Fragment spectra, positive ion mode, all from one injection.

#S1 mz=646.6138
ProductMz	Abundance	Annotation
644.609	13.1
630.617	10.4
628.605	12.0	C42H78NO2+ (loss of H2O)
441.286	17.9
282.279	18.3	C18H36NO+
265.270	22.4
264.268	100.0	C18H34N+
262.251	23.0
252.268	14.4	C17H34N+
165.110	13.0
Interpretation: Fragments are those of a ceramide. Mass fits Cer 18:1;O2/24:2, C42H79NO3, as [M+H]+. Eluted at 10.7 min.

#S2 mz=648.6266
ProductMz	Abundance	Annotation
646.620	7.3
646.484	5.4
631.605	6.9	C42H79O3+ (loss of NH3)
630.610	10.1
616.595	8.0
282.278	24.4
265.273	21.7
264.269	100.0	C18H34N+
262.253	11.3	C18H32N+
252.268	27.8	C17H34N+
Interpretation: Fragments are those of a ceramide. Mass fits Cer 18:1;O2/24:1, C42H81NO3, as [M+H]+. Eluted at 11.2 min.

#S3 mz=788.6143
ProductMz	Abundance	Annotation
788.616	7.3	C44H87NO8P+ (precursor)
786.596	13.7
605.552	11.7	C39H73O4+
185.077	7.3
184.074	100.0
Interpretation: phosphatidylcholine; PC 36:1; C44H86NO8P; [M+H]+. Only the total of carbons and double bonds is known. Eluted at 13.0 min.

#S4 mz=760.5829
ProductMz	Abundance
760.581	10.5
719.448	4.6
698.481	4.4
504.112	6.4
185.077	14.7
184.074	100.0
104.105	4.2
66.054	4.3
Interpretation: [M+H]+ of PC 34:1, C42H82NO8P (rule-based lipid annotation). Eluted at 13.0 min.

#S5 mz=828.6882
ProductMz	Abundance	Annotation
810.685	17.2
689.637	26.5
648.625	22.2
632.626	15.4
631.615	24.5	C39H84O3P+
630.617	43.5	C42H80NO2+
282.283	18.9
265.269	15.3
264.270	50.2	C18H34N+
184.073	100.0
Interpretation: Lipid: PC O-40:2 (C48H94NO7P, [M+H]+). Eluted at 12.3 min.

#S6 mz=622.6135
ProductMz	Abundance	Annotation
620.719	6.0
619.590	6.0
605.597	6.2
282.281	21.3	C18H36NO+
268.303	6.3
267.225	6.6
265.271	26.5
264.269	100.0	C18H34N+
253.270	9.4
252.268	21.3	C17H34N+
Interpretation: Cer 18:1;O2/22:0, C40H79NO3, [M+H]+; ceramide by its class-specific fragments. Double-bond positions are not determined. Eluted at 11.5 min.

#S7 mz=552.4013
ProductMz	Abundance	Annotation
550.627	33.6
414.955	18.1
412.395	26.3
411.383	100.0	C26H51O3+
346.252	19.0	C18H37NO3P+
311.297	18.1
298.310	29.1	C19H40NO+
270.277	21.5
111.115	19.2
110.099	18.3
Interpretation: LPE 23:0, C28H58NO7P, [M+H]+; lysophosphatidylethanolamine by its class-specific fragments. Eluted at 9.3 min.

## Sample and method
Source: Homo sapiens sputum microbiota with fermented food microbes
Instrument: maXis
Treatment: co-culture with fermented food FF12
Material: cystic fibrosis sputum
Project: CF Sputum vs. Food
Tags: sputum
